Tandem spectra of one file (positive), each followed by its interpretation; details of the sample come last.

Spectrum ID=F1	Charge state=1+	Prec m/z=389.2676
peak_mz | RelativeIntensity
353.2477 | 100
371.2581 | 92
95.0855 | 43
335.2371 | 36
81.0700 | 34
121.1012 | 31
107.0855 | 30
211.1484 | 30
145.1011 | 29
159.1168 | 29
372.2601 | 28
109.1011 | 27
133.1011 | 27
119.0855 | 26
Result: The ion is C24H37O4+. Class: Steroids and steroid derivatives. Confidence 1.00. RT 3.5 min.
Fragment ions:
m/z 81.0700 C6H9+
m/z 95.0855 C7H11+
m/z 107.0855 C8H11+
m/z 109.1011 C8H13+
m/z 119.0855 C9H11+
m/z 145.1011 C11H13+
m/z 159.1168 C12H15+
m/z 211.1484 C16H19+ (loss of C8H18O4)
m/z 335.2371 C24H31O+ (loss of 3 H2O)
m/z 353.2477 C24H33O2+ (loss of 2 H2O)
m/z 371.2581 C24H35O3+ (loss of H2O)

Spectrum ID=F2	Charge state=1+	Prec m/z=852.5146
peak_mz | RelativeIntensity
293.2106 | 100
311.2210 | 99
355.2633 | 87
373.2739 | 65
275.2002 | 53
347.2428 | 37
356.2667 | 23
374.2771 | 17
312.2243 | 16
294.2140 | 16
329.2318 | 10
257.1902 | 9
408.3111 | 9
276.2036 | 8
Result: No confident match or formula. RT 3.7 min.

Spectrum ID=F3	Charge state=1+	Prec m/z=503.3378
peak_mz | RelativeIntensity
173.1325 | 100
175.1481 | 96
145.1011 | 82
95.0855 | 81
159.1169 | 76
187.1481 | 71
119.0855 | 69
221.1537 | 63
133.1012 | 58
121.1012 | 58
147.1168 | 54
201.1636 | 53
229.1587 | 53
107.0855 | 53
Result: Formula C30H46O6, ion [M+H]+. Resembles ilexgeninA (CC1CCC2(C(=O)O)CCC3(C)C(=CCC4C5(C)CCC(O)C(C)(C(=O)O)C5CCC43C)C2C1(C)O) but not peak for peak; possibly an isomer. RT 4.0 min.
Fragment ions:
m/z 95.0855 C7H11+
m/z 107.0855 C8H11+
m/z 119.0855 C9H11+
m/z 145.1011 C11H13+
m/z 159.1169 C12H15+
m/z 173.1325 C13H17+
m/z 175.1481 C13H19+
m/z 187.1481 C14H19+
m/z 201.1636 C15H21+
m/z 221.1537 C14H21O2+

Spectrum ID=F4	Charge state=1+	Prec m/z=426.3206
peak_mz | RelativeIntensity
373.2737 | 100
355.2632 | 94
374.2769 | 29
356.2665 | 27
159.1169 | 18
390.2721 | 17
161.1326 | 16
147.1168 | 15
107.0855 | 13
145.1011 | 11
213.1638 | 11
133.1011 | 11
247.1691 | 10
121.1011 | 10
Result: [M+NH4]+ of C24H40O5. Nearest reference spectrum cholic acid, CC(CCC(=O)O)C1CCC2C3C(O)CC4CC(O)CCC4(C)C3CC(O)C12C; the fit is partial, so an isomer is as likely. RT 4.3 min.
Fragment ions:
m/z 107.0855 C8H11+
m/z 145.1011 C11H13+
m/z 159.1169 C12H15+
m/z 161.1326 C12H17+
m/z 213.1638 C16H21+
m/z 355.2632 C24H35O2+ (loss of H9NO3)
m/z 373.2737 C24H37O3+ (loss of 2 H2O + NH3)

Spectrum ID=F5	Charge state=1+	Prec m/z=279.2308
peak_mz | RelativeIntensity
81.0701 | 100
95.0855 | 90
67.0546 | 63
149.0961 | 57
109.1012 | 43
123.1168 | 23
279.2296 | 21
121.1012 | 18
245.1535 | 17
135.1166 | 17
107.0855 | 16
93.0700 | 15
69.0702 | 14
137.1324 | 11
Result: The ion is C18H31O2+. Class: Fatty Acyls. Confidence 1.00. RT 4.3 min.
Fragment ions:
m/z 67.0546 C5H7+
m/z 69.0702 C5H9+
m/z 81.0701 C6H9+ (loss of C12H22O2)
m/z 93.0700 C7H9+ (loss of C11H22O2)
m/z 95.0855 C7H11+ (loss of C11H20O2)
m/z 107.0855 C8H11+ (loss of C10H20O2)
m/z 109.1012 C8H13+ (loss of C10H18O2)
m/z 123.1168 C9H15+ (loss of C9H16O2)
m/z 135.1166 C10H15+ (loss of C8H16O2)
m/z 137.1324 C10H17+ (loss of C8H14O2)
m/z 149.0961 C10H13O+ (loss of C8H18O)
m/z 279.2296 C18H31O2+ precursor

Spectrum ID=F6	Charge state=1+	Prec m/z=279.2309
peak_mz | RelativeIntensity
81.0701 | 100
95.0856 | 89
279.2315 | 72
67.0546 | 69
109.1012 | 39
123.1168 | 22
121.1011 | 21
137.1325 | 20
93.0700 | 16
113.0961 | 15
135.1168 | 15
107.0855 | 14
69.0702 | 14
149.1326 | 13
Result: The ion is C18H31O2+. Confidence 1.00. RT 4.0 min.
Fragment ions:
m/z 67.0546 C5H7+
m/z 69.0702 C5H9+
m/z 81.0701 C6H9+ (loss of C12H22O2)
m/z 93.0700 C7H9+ (loss of C11H22O2)
m/z 95.0856 C7H11+ (loss of C11H20O2)
m/z 107.0855 C8H11+ (loss of C10H20O2)
m/z 109.1012 C8H13+ (loss of C10H18O2)
m/z 113.0961 C7H13O+ (loss of C11H18O)
m/z 123.1168 C9H15+ (loss of C9H16O2)
m/z 135.1168 C10H15+ (loss of C8H16O2)
m/z 137.1325 C10H17+ (loss of C8H14O2)
m/z 149.1326 C11H17+ (loss of C7H14O2)
m/z 279.2315 C18H31O2+ precursor

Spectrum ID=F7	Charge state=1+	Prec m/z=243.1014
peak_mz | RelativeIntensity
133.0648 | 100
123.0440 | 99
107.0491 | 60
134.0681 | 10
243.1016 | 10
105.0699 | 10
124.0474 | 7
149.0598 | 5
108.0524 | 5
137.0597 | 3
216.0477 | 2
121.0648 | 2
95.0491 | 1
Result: [M+H]+ of Equol (C15H14O3); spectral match. C1Oc2cc(O)ccc2CC1c1ccc(O)cc1 Regioisomers cannot be ruled out by MS2. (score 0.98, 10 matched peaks). RT 3.6 min.
Fragment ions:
m/z 95.0491 C6H7O+ (loss of C9H8O2)
m/z 105.0699 C8H9+ (loss of C7H6O3)
m/z 107.0491 C7H7O+ hydroxybenzyl
m/z 121.0648 C8H9O+ (loss of C7H6O2)
m/z 123.0440 C7H7O2+ (loss of C8H8O)
m/z 133.0648 C9H9O+ (loss of C6H6O2)
m/z 137.0597 C8H9O2+ (loss of C7H6O)
m/z 149.0598 C9H9O2+ (loss of C6H6O)
m/z 243.1016 C15H15O3+ precursor

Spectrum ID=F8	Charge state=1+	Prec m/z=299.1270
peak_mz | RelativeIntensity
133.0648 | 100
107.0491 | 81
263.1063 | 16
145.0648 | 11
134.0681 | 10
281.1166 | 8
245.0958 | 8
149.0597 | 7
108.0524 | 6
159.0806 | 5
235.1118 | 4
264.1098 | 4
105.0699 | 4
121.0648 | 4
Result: [M+H]+, C18H18O4, c1(CC2COC(=O)C2Cc2cccc(O)c2)cccc(O)c1, Enterolactone [level 2]. RT 3.7 min.
Fragment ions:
m/z 105.0699 C8H9+ (loss of C10H10O4)
m/z 107.0491 C7H7O+ (loss of C11H12O3)
m/z 121.0648 C8H9O+ (loss of C10H10O3)
m/z 133.0648 C9H9O+ (loss of C9H10O3)
m/z 145.0648 C10H9O+ (loss of C8H10O3)
m/z 149.0597 C9H9O2+ (loss of C9H10O2)
m/z 159.0806 C11H11O+ (loss of C7H8O3)
m/z 235.1118 C17H15O+ (loss of CH2O2 + H2O)
m/z 245.0958 C18H13O+ (loss of 3 H2O)
m/z 263.1063 C18H15O2+ (loss of 2 H2O)
m/z 281.1166 C18H17O3+ (loss of H2O)

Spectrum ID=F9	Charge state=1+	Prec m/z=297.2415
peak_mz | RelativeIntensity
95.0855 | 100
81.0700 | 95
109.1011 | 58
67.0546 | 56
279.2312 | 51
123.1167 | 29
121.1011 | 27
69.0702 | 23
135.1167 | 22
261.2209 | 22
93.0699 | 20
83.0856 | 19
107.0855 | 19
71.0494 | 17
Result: The ion is C18H33O3+. Confidence 1.00. RT 4.6 min.
Fragment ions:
m/z 67.0546 C5H7+
m/z 69.0702 C5H9+
m/z 71.0494 C4H7O+
m/z 81.0700 C6H9+
m/z 83.0856 C6H11+
m/z 93.0699 C7H9+
m/z 95.0855 C7H11+
m/z 107.0855 C8H11+ (loss of C10H22O3)
m/z 109.1011 C8H13+ (loss of C10H20O3)
m/z 123.1167 C9H15+ (loss of C9H18O3)
m/z 135.1167 C10H15+ (loss of C8H18O3)
m/z 261.2209 C18H29O+ (loss of 2 H2O)
m/z 279.2312 C18H31O2+ (loss of H2O)

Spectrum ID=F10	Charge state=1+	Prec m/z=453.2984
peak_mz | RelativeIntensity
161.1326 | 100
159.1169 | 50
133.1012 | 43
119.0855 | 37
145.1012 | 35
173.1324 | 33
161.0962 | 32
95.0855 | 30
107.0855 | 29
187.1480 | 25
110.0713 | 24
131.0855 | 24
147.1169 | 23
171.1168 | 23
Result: The ion is C29H41O4+. Confidence 0.92. RT 3.6 min.
Fragment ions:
m/z 95.0855 C7H11+
m/z 107.0855 C8H11+
m/z 119.0855 C9H11+
m/z 131.0855 C10H11+
m/z 145.1012 C11H13+
m/z 159.1169 C12H15+
m/z 161.0962 C11H13O+
m/z 161.1326 C12H17+
m/z 171.1168 C13H15+
m/z 173.1324 C13H17+
m/z 187.1480 C14H19+

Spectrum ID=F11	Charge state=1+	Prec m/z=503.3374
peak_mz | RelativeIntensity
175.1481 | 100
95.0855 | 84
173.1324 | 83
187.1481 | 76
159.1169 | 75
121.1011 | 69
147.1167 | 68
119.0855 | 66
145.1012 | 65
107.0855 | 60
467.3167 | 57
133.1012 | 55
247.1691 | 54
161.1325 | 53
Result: Level 3: C30H46O6 | [M+H]+ | ilexgeninA or isomer | C1(C)CCC2(C(=O)O)CCC3(C)C(=CCC4C5(C)CCC(O)C(C)(C(=O)O)C5CCC43C)C2C1(C)O. RT 4.5 min.
Fragment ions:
m/z 95.0855 C7H11+
m/z 107.0855 C8H11+
m/z 119.0855 C9H11+
m/z 145.1012 C11H13+
m/z 159.1169 C12H15+
m/z 161.1325 C12H17+
m/z 173.1324 C13H17+
m/z 175.1481 C13H19+
m/z 187.1481 C14H19+
m/z 247.1691 C16H23O2+
m/z 467.3167 C30H43O4+ (loss of 2 H2O)

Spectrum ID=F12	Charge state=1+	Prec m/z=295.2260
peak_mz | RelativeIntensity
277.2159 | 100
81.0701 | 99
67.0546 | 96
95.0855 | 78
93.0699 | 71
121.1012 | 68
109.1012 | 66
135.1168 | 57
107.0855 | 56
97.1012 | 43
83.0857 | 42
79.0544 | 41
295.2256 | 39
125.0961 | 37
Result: The ion is C18H31O3+. Confidence 1.00. RT 4.9 min.
Fragment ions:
m/z 67.0546 C5H7+
m/z 79.0544 C6H7+
m/z 81.0701 C6H9+
m/z 83.0857 C6H11+
m/z 93.0699 C7H9+
m/z 95.0855 C7H11+
m/z 97.1012 C7H13+ (loss of C11H18O3)
m/z 107.0855 C8H11+ (loss of C10H20O3)
m/z 109.1012 C8H13+ (loss of C10H18O3)
m/z 125.0961 C8H13O+ (loss of C10H18O2)
m/z 135.1168 C10H15+ (loss of C8H16O3)
m/z 277.2159 C18H29O2+ (loss of H2O)
m/z 295.2256 C18H31O3+ precursor

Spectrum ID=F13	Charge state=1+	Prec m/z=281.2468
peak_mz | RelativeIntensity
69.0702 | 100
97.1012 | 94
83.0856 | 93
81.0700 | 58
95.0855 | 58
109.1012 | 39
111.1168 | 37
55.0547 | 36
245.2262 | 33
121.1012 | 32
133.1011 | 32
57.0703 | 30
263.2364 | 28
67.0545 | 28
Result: The ion is C18H33O2+. Confidence 1.00. RT 4.5 min.
Fragment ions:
m/z 55.0547 C4H7+
m/z 57.0703 C4H9+
m/z 67.0545 C5H7+
m/z 69.0702 C5H9+
m/z 81.0700 C6H9+
m/z 83.0856 C6H11+ (loss of C12H22O2)
m/z 95.0855 C7H11+ (loss of C11H22O2)
m/z 97.1012 C7H13+ (loss of C11H20O2)
m/z 109.1012 C8H13+ (loss of C10H20O2)
m/z 111.1168 C8H15+ (loss of C10H18O2)
m/z 245.2262 C18H29+ (loss of 2 H2O)
m/z 263.2364 C18H31O+ (loss of H2O)

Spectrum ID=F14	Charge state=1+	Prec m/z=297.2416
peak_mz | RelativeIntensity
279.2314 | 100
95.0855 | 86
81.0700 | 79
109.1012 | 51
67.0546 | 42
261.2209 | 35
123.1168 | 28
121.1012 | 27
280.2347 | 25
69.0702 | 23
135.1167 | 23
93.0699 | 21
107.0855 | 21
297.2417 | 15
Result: The ion is C18H33O3+. Confidence 1.00. RT 3.7 min.
Fragment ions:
m/z 67.0546 C5H7+
m/z 69.0702 C5H9+
m/z 81.0700 C6H9+
m/z 93.0699 C7H9+
m/z 95.0855 C7H11+
m/z 107.0855 C8H11+ (loss of C10H22O3)
m/z 109.1012 C8H13+ (loss of C10H20O3)
m/z 123.1168 C9H15+ (loss of C9H18O3)
m/z 135.1167 C10H15+ (loss of C8H18O3)
m/z 261.2209 C18H29O+ (loss of 2 H2O)
m/z 279.2314 C18H31O2+ (loss of H2O)
m/z 297.2417 C18H33O3+ precursor

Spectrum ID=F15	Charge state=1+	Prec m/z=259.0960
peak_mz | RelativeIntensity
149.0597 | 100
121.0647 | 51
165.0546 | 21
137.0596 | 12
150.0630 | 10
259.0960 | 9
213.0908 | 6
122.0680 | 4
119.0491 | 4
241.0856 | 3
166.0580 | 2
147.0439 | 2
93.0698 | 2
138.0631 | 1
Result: Best structure, with high confidence: O-Desmethylangolensin, CC(C(=O)c1ccc(O)cc1O)c1ccc(O)cc1 (C15H14O4, [M+H]+). Confidence 0.97. RT 3.8 min.
Structure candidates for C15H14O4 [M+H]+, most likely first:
O-Desmethylangolensin, CC(C(=O)c1ccc(O)cc1O)c1ccc(O)cc1: 0.97
other: 0.03
Fragment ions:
m/z 119.0491 C8H7O+ (loss of C7H8O3)
m/z 121.0647 C8H9O+ (loss of C7H6O3)
m/z 137.0596 C8H9O2+ (loss of C7H6O2)
m/z 149.0597 C9H9O2+ (loss of C6H6O2)
m/z 165.0546 C9H9O3+ (loss of C6H6O)
m/z 213.0908 C14H13O2+ (loss of CH2O2)
m/z 259.0960 C15H15O4+ precursor

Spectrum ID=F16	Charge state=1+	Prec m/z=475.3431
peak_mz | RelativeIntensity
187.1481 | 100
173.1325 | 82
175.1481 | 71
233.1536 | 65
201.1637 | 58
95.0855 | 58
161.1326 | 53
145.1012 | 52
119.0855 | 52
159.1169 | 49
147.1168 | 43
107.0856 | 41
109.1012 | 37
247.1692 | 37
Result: Level 3: related to the [M+H]+ ion of ilexgeninA, CC1CCC2(C(=O)O)CCC3(C)C(=CCC4C5(C)CCC(O)C(C)(C(=O)O)C5CCC43C)C2C1(C)O, with -CO (-27.9949 Da). 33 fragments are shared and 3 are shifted. Ion C29H47O5+, neutral C29H46O5. The link is tentative. RT 4.3 min.
Fragment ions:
m/z 95.0855 C7H11+
m/z 107.0856 C8H11+
m/z 109.1012 C8H13+
m/z 119.0855 C9H11+
m/z 145.1012 C11H13+
m/z 159.1169 C12H15+
m/z 161.1326 C12H17+
m/z 173.1325 C13H17+
m/z 175.1481 C13H19+
m/z 187.1481 C14H19+
m/z 201.1637 C15H21+
m/z 247.1692 C16H23O2+

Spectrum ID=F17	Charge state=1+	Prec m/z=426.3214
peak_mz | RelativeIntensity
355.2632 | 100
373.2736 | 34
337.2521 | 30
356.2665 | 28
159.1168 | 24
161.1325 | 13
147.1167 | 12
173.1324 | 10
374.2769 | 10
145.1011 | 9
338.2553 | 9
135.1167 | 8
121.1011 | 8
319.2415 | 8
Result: Formula C24H40O5, ion [M+NH4]+. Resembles cholic acid (C1(O)CC2C(C(O)CC3CC(O)CCC32C)C2CCC(C(C)CCC(=O)O)C12C) but not peak for peak; possibly an isomer. RT 3.9 min.
Fragment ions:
m/z 135.1167 C10H15+
m/z 145.1011 C11H13+
m/z 159.1168 C12H15+
m/z 161.1325 C12H17+
m/z 173.1324 C13H17+
m/z 337.2521 C24H33O+ (loss of H11NO4)
m/z 355.2632 C24H35O2+ (loss of H9NO3)
m/z 373.2736 C24H37O3+ (loss of 2 H2O + NH3)

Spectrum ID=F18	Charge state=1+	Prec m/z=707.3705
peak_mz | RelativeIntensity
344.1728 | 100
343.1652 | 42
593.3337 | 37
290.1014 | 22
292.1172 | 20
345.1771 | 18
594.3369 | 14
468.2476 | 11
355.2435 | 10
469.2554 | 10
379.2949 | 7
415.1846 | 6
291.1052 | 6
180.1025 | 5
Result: No confident match or formula. RT 3.9 min.

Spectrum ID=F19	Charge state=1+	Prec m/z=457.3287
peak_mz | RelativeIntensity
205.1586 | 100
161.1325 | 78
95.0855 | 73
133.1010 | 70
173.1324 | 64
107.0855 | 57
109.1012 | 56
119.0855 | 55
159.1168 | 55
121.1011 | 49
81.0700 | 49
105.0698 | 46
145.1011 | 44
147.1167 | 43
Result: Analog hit: 3-Hydroxy-11-ursen-28,13-olide | CC1CCC23CCC4(C)C5(C)CCC6C(C)(C)C(O)CCC6(C)C5C=CC4(OC2=O)C3C1C | [M+H]+ | delta +1.9793 | +O -CH2. 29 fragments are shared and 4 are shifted. So [M+H]+ of C29H44O4. The scaffold is a hypothesis. RT 4.0 min.
Fragment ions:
m/z 81.0700 C6H9+
m/z 95.0855 C7H11+
m/z 105.0698 C8H9+
m/z 107.0855 C8H11+
m/z 109.1012 C8H13+
m/z 119.0855 C9H11+
m/z 145.1011 C11H13+
m/z 159.1168 C12H15+
m/z 161.1325 C12H17+
m/z 173.1324 C13H17+
m/z 205.1586 C14H21O+

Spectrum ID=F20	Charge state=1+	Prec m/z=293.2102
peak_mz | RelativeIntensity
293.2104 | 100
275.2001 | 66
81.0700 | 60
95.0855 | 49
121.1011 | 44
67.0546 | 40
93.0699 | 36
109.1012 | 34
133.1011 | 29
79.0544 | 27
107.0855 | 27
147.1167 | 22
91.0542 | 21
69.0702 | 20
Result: The ion is C18H29O3+. Confidence 1.00. RT 3.7 min.
Fragment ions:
m/z 67.0546 C5H7+
m/z 69.0702 C5H9+
m/z 79.0544 C6H7+
m/z 81.0700 C6H9+
m/z 91.0542 C7H7+
m/z 93.0699 C7H9+
m/z 95.0855 C7H11+ (loss of C11H18O3)
m/z 107.0855 C8H11+ (loss of C10H18O3)
m/z 109.1012 C8H13+ (loss of C10H16O3)
m/z 275.2001 C18H27O2+ (loss of H2O)
m/z 293.2104 C18H29O3+ precursor

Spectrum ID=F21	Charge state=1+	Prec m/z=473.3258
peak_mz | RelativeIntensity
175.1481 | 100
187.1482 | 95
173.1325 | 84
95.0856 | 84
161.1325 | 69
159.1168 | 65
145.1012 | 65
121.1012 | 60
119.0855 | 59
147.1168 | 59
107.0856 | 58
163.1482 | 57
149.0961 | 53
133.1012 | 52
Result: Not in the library, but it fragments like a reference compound (C=C(C)C1CCC2(C(=O)O)CCC3(C)C(CCC4C5(C)CCC(=O)C(C)(C)C5C(O)CC43C)C12) offset by +1.9793 = +O -CH2. 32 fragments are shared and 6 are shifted. Likely C29H44O5, observed as [M+H]+. The formula is firmer than the structure. RT 4.7 min.
Fragment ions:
m/z 95.0856 C7H11+
m/z 107.0856 C8H11+
m/z 119.0855 C9H11+
m/z 145.1012 C11H13+
m/z 149.0961 C10H13O+
m/z 159.1168 C12H15+
m/z 161.1325 C12H17+
m/z 163.1482 C12H19+
m/z 173.1325 C13H17+
m/z 175.1481 C13H19+
m/z 187.1482 C14H19+

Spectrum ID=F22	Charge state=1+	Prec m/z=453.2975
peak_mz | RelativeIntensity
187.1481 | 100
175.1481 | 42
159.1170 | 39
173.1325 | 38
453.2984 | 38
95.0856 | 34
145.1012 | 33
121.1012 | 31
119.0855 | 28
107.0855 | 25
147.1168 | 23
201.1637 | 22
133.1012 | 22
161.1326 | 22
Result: The ion is C29H41O4+. Confidence 1.00. RT 4.0 min.
Fragment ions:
m/z 95.0856 C7H11+
m/z 107.0855 C8H11+
m/z 119.0855 C9H11+
m/z 145.1012 C11H13+
m/z 159.1170 C12H15+
m/z 161.1326 C12H17+
m/z 173.1325 C13H17+
m/z 175.1481 C13H19+
m/z 187.1481 C14H19+
m/z 201.1637 C15H21+
m/z 453.2984 C29H41O4+ precursor

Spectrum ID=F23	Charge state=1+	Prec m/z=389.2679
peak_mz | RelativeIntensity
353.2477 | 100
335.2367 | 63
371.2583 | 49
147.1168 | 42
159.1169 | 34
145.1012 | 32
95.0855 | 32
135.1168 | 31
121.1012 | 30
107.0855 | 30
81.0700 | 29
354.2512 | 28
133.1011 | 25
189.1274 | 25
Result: The ion is C24H37O4+. Confidence 1.00. RT 4.2 min.
Fragment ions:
m/z 81.0700 C6H9+
m/z 95.0855 C7H11+
m/z 107.0855 C8H11+
m/z 135.1168 C10H15+
m/z 145.1012 C11H13+
m/z 159.1169 C12H15+
m/z 189.1274 C13H17O+
m/z 335.2367 C24H31O+ (loss of 3 H2O)
m/z 353.2477 C24H33O2+ (loss of 2 H2O)
m/z 371.2583 C24H35O3+ (loss of H2O)

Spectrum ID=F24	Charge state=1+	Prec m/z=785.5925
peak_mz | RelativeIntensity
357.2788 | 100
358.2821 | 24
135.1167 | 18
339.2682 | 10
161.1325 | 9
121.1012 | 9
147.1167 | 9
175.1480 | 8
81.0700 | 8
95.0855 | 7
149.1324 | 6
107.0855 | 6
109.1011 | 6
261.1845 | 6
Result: The ion is C48H81O8+. Confidence 1.00. RT 4.5 min.
Structure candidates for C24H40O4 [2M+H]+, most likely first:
Deoxycholic acid, CC(CCC(=O)O)C1CCC2C3CCC4CC(O)CCC4(C)C3CC(O)C12C: 0.30
ChenoDeoxyCholic acid, CC(CCC(=O)O)C1CCC2C3C(O)CC4CC(O)CCC4(C)C3CCC12C: 0.14
Hyodeoxycholic acid, CC(CCC(=O)O)C1CCC2C3CC(O)C4CC(O)CCC4(C)C3CCC12C: 0.07
1beta,3alpha-Dihydroxy-5beta-cholan-24-oic Acid, CC(CCC(=O)O)C1CCC2C3CCC4CC(O)CC(O)C4(C)C3CCC12C: 0.04
CC(CCC(=O)O)C1CCC2C3CCC4CC(O)CCC4(C)C3C(O)CC12C: 0.04
other: 0.41
Fragment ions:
m/z 81.0700 C6H9+
m/z 95.0855 C7H11+
m/z 107.0855 C8H11+
m/z 109.1011 C8H13+
m/z 135.1167 C10H15+
m/z 149.1324 C11H17+
m/z 161.1325 C12H17+
m/z 175.1480 C13H19+
m/z 261.1845 C17H25O2+
m/z 339.2682 C24H35O+
m/z 357.2788 C24H37O2+

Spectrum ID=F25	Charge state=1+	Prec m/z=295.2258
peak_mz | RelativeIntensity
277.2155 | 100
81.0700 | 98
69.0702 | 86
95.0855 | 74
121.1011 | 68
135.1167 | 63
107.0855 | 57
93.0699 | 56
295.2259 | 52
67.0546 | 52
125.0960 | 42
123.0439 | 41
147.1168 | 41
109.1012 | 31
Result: The ion is C18H31O3+. Confidence 1.00. RT 4.5 min.
Fragment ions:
m/z 67.0546 C5H7+
m/z 69.0702 C5H9+
m/z 81.0700 C6H9+
m/z 93.0699 C7H9+
m/z 95.0855 C7H11+
m/z 107.0855 C8H11+ (loss of C10H20O3)
m/z 109.1012 C8H13+ (loss of C10H18O3)
m/z 123.0439 C7H7O2+ (loss of C11H24O)
m/z 125.0960 C8H13O+ (loss of C10H18O2)
m/z 135.1167 C10H15+ (loss of C8H16O3)
m/z 277.2155 C18H29O2+ (loss of H2O)
m/z 295.2259 C18H31O3+ precursor

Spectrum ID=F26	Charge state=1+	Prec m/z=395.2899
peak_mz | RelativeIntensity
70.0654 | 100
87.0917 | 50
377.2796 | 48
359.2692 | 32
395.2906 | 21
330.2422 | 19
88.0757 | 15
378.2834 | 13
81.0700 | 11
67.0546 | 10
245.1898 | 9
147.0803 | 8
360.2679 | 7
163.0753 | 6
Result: The ion is C22H39N2O4+. Confidence 0.99. RT 3.9 min.
Fragment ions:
m/z 67.0546 C5H7+
m/z 70.0654 C4H8N+
m/z 81.0700 C6H9+
m/z 87.0917 C4H11N2+
m/z 88.0757 C4H10NO+
m/z 147.0803 C10H11O+
m/z 163.0753 C10H11O2+
m/z 245.1898 C17H25O+ (loss of C5H14N2O3)
m/z 330.2422 C21H32NO2+ (loss of CH7NO2)
m/z 359.2692 C22H35N2O2+ (loss of 2 H2O)
m/z 377.2796 C22H37N2O3+ (loss of H2O)
m/z 395.2906 C22H39N2O4+ precursor

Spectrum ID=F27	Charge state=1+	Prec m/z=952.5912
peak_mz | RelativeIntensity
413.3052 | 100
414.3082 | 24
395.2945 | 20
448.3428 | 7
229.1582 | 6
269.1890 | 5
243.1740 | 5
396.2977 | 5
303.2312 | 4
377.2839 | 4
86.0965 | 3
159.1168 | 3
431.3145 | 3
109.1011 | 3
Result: Unknown. RT 4.2 min.

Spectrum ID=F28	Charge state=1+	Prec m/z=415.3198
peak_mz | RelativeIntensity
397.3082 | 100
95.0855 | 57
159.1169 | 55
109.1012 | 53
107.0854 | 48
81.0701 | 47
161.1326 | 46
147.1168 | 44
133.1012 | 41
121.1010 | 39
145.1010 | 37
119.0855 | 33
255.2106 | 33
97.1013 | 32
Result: The ion is C27H43O3+. Confidence 1.00. RT 4.8 min.
Fragment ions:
m/z 81.0701 C6H9+
m/z 95.0855 C7H11+
m/z 97.1013 C7H13+
m/z 107.0854 C8H11+
m/z 109.1012 C8H13+
m/z 119.0855 C9H11+
m/z 145.1010 C11H13+
m/z 159.1169 C12H15+
m/z 161.1326 C12H17+
m/z 255.2106 C19H27+ (loss of C8H16O3)
m/z 397.3082 C27H41O2+ (loss of H2O)

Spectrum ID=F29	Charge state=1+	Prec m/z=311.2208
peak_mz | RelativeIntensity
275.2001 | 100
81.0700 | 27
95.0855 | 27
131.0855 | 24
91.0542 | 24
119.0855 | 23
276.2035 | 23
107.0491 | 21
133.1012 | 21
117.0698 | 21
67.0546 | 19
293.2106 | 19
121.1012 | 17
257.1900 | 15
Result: The ion is C18H31O4+. Class: Fatty Acyls. Confidence 1.00. RT 4.1 min.
Fragment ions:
m/z 67.0546 C5H7+
m/z 81.0700 C6H9+
m/z 91.0542 C7H7+
m/z 95.0855 C7H11+
m/z 107.0491 C7H7O+
m/z 117.0698 C9H9+ (loss of C9H22O4)
m/z 119.0855 C9H11+ (loss of C9H20O4)
m/z 131.0855 C10H11+ (loss of C8H20O4)
m/z 257.1900 C18H25O+ (loss of 3 H2O)
m/z 275.2001 C18H27O2+ (loss of 2 H2O)
m/z 293.2106 C18H29O3+ (loss of H2O)

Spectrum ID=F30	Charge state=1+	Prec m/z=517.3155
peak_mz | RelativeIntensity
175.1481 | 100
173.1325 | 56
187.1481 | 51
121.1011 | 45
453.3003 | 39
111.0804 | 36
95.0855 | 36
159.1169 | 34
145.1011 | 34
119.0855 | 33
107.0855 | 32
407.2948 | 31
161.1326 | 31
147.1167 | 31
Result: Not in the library, but it fragments like ilexgeninA (CC1CCC2(C(=O)O)CCC3(C)C(=CCC4C5(C)CCC(O)C(C)(C(=O)O)C5CCC43C)C2C1(C)O) offset by +13.9793 = +O -H2. (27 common, 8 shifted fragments) That gives C30H44O7 ([M+H]+). Probably CH2 oxidized to a carbonyl; the site is not known. The link is tentative. RT 4.3 min.
Fragment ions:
m/z 95.0855 C7H11+
m/z 107.0855 C8H11+
m/z 119.0855 C9H11+
m/z 145.1011 C11H13+
m/z 159.1169 C12H15+
m/z 161.1326 C12H17+
m/z 173.1325 C13H17+
m/z 175.1481 C13H19+
m/z 187.1481 C14H19+
m/z 407.2948 C28H39O2+ (loss of C2H6O5)
m/z 453.3003 C29H41O4+ (loss of CH2O2 + H2O)

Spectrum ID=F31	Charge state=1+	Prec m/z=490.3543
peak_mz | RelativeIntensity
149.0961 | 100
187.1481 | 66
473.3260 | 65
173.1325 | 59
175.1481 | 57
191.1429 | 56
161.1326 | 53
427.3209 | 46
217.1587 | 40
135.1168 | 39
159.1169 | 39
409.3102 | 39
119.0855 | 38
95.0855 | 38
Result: C29H48NO5+; most likely C29H44O5 as [M+NH4]+. No structure assigned. Confidence 0.93. RT 4.2 min.
Fragment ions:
m/z 95.0855 C7H11+
m/z 119.0855 C9H11+
m/z 135.1168 C10H15+
m/z 149.0961 C10H13O+
m/z 159.1169 C12H15+
m/z 161.1326 C12H17+
m/z 173.1325 C13H17+
m/z 175.1481 C13H19+
m/z 187.1481 C14H19+
m/z 191.1429 C13H19O+
m/z 217.1587 C15H21O+
m/z 409.3102 C28H41O2+ (loss of CH7NO3)
m/z 427.3209 C28H43O3+ (loss of CH5NO2)
m/z 473.3260 C29H45O5+ (loss of NH3)

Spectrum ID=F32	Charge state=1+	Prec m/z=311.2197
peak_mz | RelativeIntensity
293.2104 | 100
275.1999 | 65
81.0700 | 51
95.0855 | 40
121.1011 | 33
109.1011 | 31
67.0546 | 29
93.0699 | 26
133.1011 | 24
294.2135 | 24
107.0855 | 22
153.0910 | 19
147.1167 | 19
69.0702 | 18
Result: The ion is C18H31O4+. Confidence 1.00. RT 3.6 min.
Fragment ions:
m/z 67.0546 C5H7+
m/z 69.0702 C5H9+
m/z 81.0700 C6H9+
m/z 93.0699 C7H9+
m/z 95.0855 C7H11+
m/z 107.0855 C8H11+
m/z 109.1011 C8H13+
m/z 153.0910 C9H13O2+ (loss of C9H18O2)
m/z 275.1999 C18H27O2+ (loss of 2 H2O)
m/z 293.2104 C18H29O3+ (loss of H2O)

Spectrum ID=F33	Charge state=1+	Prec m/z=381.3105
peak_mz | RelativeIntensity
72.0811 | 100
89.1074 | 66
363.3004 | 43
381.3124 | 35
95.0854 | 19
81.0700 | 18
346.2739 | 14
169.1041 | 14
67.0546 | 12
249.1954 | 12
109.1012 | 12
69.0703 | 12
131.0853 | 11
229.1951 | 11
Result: C22H41N2O3+; most likely C22H40N2O3 as [M+H]+. No structure assigned. Confidence 0.79. RT 3.5 min.
Structure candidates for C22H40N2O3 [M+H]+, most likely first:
CCCCCC(O)C=CC1CCC(=O)C1CCCCC(=O)NCCCCN (in silico): 0.11
other: 0.89
Fragment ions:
m/z 67.0546 C5H7+
m/z 69.0703 C5H9+
m/z 72.0811 C4H10N+
m/z 81.0700 C6H9+
m/z 89.1074 C4H13N2+
m/z 95.0854 C7H11+
m/z 109.1012 C8H13+
m/z 131.0853 C10H11+
m/z 249.1954 C15H25N2O+ (loss of C7H16O2)
m/z 346.2739 C22H36NO2+ (loss of H2O + NH3)
m/z 363.3004 C22H39N2O2+ (loss of H2O)
m/z 381.3124 C22H41N2O3+ precursor

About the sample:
Source: Mus musculus
Instrument: Q Exactive
Preparation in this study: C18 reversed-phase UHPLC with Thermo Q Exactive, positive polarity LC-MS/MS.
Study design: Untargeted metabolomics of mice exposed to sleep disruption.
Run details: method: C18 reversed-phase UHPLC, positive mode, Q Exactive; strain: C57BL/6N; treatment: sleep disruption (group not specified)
Title: ONR MouseStudy
Accession: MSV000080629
